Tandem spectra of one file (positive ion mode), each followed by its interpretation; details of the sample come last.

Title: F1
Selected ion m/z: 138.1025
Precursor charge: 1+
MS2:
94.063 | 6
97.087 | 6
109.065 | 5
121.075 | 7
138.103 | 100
Ion C7H12N3+, likely [M+H]+ of C7H11N3; structure open. RT 9.9 min.
Assigned peaks: 138.103 precursor; 121.075 C7H9N2+; 94.063 C6H8N+
Ranked candidates for C7H11N3 [M+H]+: 4,5,6,7-tetrahydro-1H-indazol-5-amine, NC1CCc2[nH]ncc2C1: 0.13; 5-iminocyclohex-3-ene-1-carboximidamide, N=C1C=CCC(C(=N)N)C1: 0.06; 4,6-dimethylpyridine-2,3-diamine, Cc1cc(C)c(N)c(N)n1: 0.05; none of these: 0.76

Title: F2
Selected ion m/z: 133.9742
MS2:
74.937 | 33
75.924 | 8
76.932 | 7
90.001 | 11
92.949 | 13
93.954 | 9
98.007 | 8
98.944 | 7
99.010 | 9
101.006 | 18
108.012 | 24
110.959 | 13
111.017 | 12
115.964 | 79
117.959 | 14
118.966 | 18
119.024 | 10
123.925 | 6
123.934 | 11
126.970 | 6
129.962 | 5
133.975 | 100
Not annotated. RT 10.0 min.

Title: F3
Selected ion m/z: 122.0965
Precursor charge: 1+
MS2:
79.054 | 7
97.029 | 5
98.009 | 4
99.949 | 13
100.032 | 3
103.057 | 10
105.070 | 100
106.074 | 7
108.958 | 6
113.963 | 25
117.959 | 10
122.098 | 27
The ion is C8H12N+. Class: Benzene and substituted derivatives. RT 10.3 min.
Assigned peaks: 105.070 C8H9+; 79.054 C6H7+

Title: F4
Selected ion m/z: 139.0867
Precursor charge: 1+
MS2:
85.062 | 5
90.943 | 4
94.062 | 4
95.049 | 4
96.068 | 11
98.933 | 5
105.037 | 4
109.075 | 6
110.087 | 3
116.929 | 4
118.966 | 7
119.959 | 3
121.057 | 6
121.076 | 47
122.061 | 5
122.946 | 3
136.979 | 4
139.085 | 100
Ion C7H11N2O+, likely [M+H]+ of C7H10N2O; structure open. RT 10.6 min.
Assigned peaks: 139.085 precursor; 122.061 C7H8NO+; 121.076 C7H9N2+; 109.075 C6H9N2+; 95.049 C6H7O+
Ranked candidates for C7H10N2O [M+H]+: 3-(2-methyl-1H-imidazol-5-yl)prop-2-en-1-ol, Cc1ncc(C=CCO)[nH]1: 0.07; 5,6-diaminobicyclo[2.2.1]hepta-2,4-dien-1-ol, NC1=C2C=CC(O)(C2)C1N: 0.04; none of these: 0.89

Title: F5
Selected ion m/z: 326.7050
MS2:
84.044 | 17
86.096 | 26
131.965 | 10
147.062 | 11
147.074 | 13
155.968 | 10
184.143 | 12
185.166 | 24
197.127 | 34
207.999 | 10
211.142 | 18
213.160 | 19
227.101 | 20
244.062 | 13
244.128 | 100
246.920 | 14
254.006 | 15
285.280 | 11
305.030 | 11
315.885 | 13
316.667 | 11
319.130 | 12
No annotation. RT 11.2 min.

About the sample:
Species: Klebsiella pneumoniae
MS platform: maXis 4G
Sample: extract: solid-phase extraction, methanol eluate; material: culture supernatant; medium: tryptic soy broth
Title: AMG Bloom Attack
Keywords: bacteria, cultures, bloom
Accession: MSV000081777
